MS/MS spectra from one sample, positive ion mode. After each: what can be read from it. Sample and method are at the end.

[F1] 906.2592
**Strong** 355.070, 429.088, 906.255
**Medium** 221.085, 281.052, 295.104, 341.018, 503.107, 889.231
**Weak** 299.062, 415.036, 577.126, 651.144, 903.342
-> Unknown. tR 9.4 min.

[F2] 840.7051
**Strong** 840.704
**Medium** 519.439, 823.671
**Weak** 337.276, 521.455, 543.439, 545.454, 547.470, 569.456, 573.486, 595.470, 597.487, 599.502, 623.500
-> The ion is C53H94NO6+. Likely class: Glycerolipids. Estimated probability 0.96. tR 9.7 min.
Assigned peaks: 337.276 C21H37O3+; 519.439 C33H59O4+; 521.455 C33H61O4+; 543.439 C35H59O4+; 545.454 C35H61O4+; 547.470 C35H63O4+; 569.456 C37H61O4+; 573.486 C37H65O4+; 595.470 C39H63O4+; 597.487 C39H65O4+; 599.502 C39H67O4+; 623.500 C41H67O4+; 840.704 C53H94NO6+ precursor

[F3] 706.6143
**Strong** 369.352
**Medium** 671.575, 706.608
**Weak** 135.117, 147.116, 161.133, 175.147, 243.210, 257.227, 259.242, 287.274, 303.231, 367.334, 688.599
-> [M+NH4]+ of CE 20:4;O, C47H76O3. Estimated probability 0.99. tR 9.3 min.
Assigned peaks: 367.334 C27H43+; 369.352 C27H45+; 671.575 C47H75O2+; 706.608 C47H80NO3+ precursor

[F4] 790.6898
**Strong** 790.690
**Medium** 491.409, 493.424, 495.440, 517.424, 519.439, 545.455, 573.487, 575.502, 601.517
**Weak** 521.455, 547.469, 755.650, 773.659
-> The ion is C49H92NO6+. Estimated probability 1.00. tR 9.7 min.
Assigned peaks: 491.409 C31H55O4+; 493.424 C31H57O4+; 495.440 C31H59O4+; 517.424 C33H57O4+; 519.439 C33H59O4+; 521.455 C33H61O4+; 545.455 C35H61O4+; 573.487 C37H65O4+; 575.502 C37H67O4+; 601.517 C39H69O4+; 790.690 C49H92NO6+ precursor

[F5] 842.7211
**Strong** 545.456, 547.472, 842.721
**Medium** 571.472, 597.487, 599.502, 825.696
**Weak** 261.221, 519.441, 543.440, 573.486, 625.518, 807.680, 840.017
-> triacylglycerol; TG 50:5; C53H92O6; [M+NH4]+. tR 9.8 min.
Assigned peaks: 261.221 C18H29O+; 543.440 C35H59O4+; 545.456 C35H61O4+; 547.472 C35H63O4+; 571.472 C37H63O4+; 573.486 C37H65O4+; 597.487 C39H65O4+; 599.502 C39H67O4+; 825.696 C53H93O6+; 842.721 C53H96NO6+ precursor

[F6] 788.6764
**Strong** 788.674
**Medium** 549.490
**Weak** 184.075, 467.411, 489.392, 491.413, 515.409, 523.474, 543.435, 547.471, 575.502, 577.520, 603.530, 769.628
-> [M+NH4]+ of TG 46:4, C49H86O6 (rule-based lipid annotation). Only the total of carbons and double bonds is known. tR 9.6 min.
Assigned peaks: 467.411 C29H55O4+; 489.392 C31H53O4+; 491.413 C31H55O4+; 515.409 C33H55O4+; 523.474 C33H63O4+; 547.471 C35H63O4+; 549.490 C35H65O4+; 575.502 C37H67O4+; 577.520 C37H69O4+; 788.674 C49H90NO6+ precursor

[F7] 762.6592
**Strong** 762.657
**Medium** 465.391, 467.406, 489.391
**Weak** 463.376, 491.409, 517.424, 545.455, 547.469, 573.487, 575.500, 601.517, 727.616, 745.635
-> [M+NH4]+ of TG 44:3, C47H84O6 (rule-based lipid annotation). Sum composition; the individual chains are not resolved. tR 9.4 min.
Assigned peaks: 463.376 C29H51O4+; 489.391 C31H53O4+; 491.409 C31H55O4+; 517.424 C33H57O4+; 545.455 C35H61O4+; 547.469 C35H63O4+; 573.487 C37H65O4+; 601.517 C39H69O4+; 745.635 C47H85O6+; 762.657 C47H88NO6+ precursor

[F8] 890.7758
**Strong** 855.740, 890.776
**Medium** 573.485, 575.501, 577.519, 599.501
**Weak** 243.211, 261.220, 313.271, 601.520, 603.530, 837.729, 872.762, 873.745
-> Ion C55H104NO7+, likely [M+NH4]+ of C55H100O7; structure open. Estimated probability 0.99. tR 9.2 min.
Assigned peaks: 573.485 C37H65O4+; 575.501 C37H67O4+; 577.519 C37H69O4+; 601.520 C39H69O4+; 837.729 C55H97O5+; 855.740 C55H99O6+; 890.776 C55H104NO7+ precursor

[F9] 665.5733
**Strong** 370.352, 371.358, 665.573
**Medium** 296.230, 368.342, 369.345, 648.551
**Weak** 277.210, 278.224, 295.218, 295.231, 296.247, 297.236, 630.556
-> Unassigned. tR 9.6 min.

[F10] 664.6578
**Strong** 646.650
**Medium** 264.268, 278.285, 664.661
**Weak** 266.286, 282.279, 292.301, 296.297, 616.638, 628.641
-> Ion C43H86NO3+, likely [M+H]+ of C43H85NO3; structure open. Estimated probability 0.99. tR 9.1 min.
Assigned peaks: 264.268 C18H34N+; 278.285 C19H36N+; 296.297 C19H38NO+; 628.641 C43H82NO+; 646.650 C43H84NO2+; 664.661 C43H86NO3+ precursor

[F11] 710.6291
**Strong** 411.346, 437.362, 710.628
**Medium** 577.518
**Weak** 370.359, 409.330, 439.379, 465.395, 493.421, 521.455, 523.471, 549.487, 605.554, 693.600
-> [M+NH4]+ of TG 40:1, C43H80O6 (rule-based lipid annotation). Only the total of carbons and double bonds is known. tR 9.3 min.
Assigned peaks: 409.330 C25H45O4+; 411.346 C25H47O4+; 437.362 C27H49O4+; 439.379 C27H51O4+; 465.395 C29H53O4+; 521.455 C33H61O4+; 523.471 C33H63O4+; 549.487 C35H65O4+; 577.518 C37H69O4+; 693.600 C43H81O6+; 710.628 C43H84NO6+ precursor

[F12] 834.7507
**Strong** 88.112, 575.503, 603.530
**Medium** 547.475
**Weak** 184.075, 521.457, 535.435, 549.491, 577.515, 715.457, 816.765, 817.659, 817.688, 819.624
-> The ion is C52H100NO6+. Estimated probability 0.92. tR 9.6 min.
Assigned peaks: 535.435 C33H59O5+; 547.475 C35H63O4+; 549.491 C35H65O4+; 575.503 C37H67O4+

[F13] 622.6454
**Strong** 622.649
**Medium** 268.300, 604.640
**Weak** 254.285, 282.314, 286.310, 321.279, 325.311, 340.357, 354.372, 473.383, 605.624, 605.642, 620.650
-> Ion C41H84NO2+, likely [M+H]+ of C41H83NO2; structure open. Estimated probability 0.97. tR 9.1 min.
Candidates for C41H83NO2 [M+H]+, with the chance of each: CCCCCCCCCCCCCCCCCCCCCCC(=O)NC(C)C(O)CCCCCCCCCCCCCCC (in silico) (19%); other (81%)
Assigned peaks: 268.300 C18H38N+; 282.314 C19H40N+; 286.310 C18H40NO+; 325.311 C21H41O2+; 354.372 C23H48NO+; 604.640 C41H82NO+; 605.624 C41H81O2+; 622.649 C41H84NO2+ precursor

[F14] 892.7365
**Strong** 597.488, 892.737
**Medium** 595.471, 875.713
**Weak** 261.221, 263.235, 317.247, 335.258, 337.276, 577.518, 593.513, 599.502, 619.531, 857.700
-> Level 3: TG 54:8 | C57H94O6 | [M+NH4]+. Sum composition; the individual chains are not resolved. tR 9.7 min.
Assigned peaks: 261.221 C18H29O+; 595.471 C39H63O4+; 597.488 C39H65O4+; 599.502 C39H67O4+; 619.531 C39H71O5+; 857.700 C57H93O5+; 875.713 C57H95O6+; 892.737 C57H98NO6+ precursor

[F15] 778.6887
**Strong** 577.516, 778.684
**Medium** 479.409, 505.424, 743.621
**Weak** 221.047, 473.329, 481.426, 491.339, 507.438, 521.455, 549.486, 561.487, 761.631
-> Lipid: TG 45:2 (C48H88O6, [M+NH4]+). Sum composition; the individual chains are not resolved. tR 9.8 min.
Assigned peaks: 479.409 C30H55O4+; 481.426 C30H57O4+; 505.424 C32H57O4+; 507.438 C32H59O4+; 521.455 C33H61O4+; 549.486 C35H65O4+; 561.487 C36H65O4+; 577.516 C37H69O4+; 778.684 C48H92NO6+ precursor

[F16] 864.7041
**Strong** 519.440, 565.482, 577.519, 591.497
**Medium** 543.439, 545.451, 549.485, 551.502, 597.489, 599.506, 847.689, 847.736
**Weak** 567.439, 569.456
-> Ion formula probably C55H94NO6+. tR 9.6 min.
Assigned peaks: 519.440 C33H59O4+; 543.439 C35H59O4+; 551.502 C35H67O4+; 565.482 C35H65O5+; 567.439 C37H59O4+; 569.456 C37H61O4+; 577.519 C37H69O4+; 591.497 C37H67O5+; 597.489 C39H65O4+; 599.506 C39H67O4+

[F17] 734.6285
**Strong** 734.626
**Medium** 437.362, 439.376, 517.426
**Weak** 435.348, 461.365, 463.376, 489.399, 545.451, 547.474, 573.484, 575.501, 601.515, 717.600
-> Level 3: TG 42:3 | C45H80O6 | [M+NH4]+. Only the total of carbons and double bonds is known. tR 9.1 min.
Assigned peaks: 435.348 C27H47O4+; 437.362 C27H49O4+; 461.365 C29H49O4+; 463.376 C29H51O4+; 517.426 C33H57O4+; 547.474 C35H63O4+; 575.501 C37H67O4+; 717.600 C45H81O6+; 734.626 C45H84NO6+ precursor

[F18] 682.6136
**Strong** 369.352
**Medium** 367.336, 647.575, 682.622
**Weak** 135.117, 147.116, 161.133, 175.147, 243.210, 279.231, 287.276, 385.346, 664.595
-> [M+NH4]+ of CE 18:2;O, C45H76O3. Estimated probability 0.96. tR 9.4 min.
Assigned peaks: 367.336 C27H43+; 369.352 C27H45+; 647.575 C45H75O2+; 682.622 C45H80NO3+ precursor

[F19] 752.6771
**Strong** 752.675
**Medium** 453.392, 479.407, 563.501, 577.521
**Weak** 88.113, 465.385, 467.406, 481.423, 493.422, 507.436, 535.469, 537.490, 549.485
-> The ion is C46H90NO6+. Estimated probability 1.00. tR 9.7 min.
Assigned peaks: 453.392 C28H53O4+; 465.385 C28H51NO4+•; 479.407 C30H55O4+; 537.490 C34H65O4+; 549.485 C35H65O4+; 563.501 C36H67O4+; 577.521 C37H69O4+; 752.675 C46H90NO6+ precursor

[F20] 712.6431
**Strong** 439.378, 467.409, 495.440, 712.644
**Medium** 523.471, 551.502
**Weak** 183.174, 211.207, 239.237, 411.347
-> [M+NH4]+ of TG 40:0, C43H82O6 (rule-based lipid annotation). Only the total of carbons and double bonds is known. tR 9.5 min.
Assigned peaks: 411.347 C25H47O4+; 439.378 C27H51O4+; 467.409 C29H55O4+; 495.440 C31H59O4+; 523.471 C33H63O4+; 551.502 C35H67O4+; 712.644 C43H86NO6+ precursor

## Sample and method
Study design: Human vitreous was collected during surgery from patients with different eye diseases and profiled for amino acids and lipids. The design compares diagnosis groups: epiretinal membrane, proliferative diabetic retinopathy and retinal detachment. No treatments were applied.
Run type: pooled QC
Method: positive mode
Project: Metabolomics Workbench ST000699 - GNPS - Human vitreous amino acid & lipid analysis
Tags: Metabolomics Workbench, ST000699, MS analysis
Accession: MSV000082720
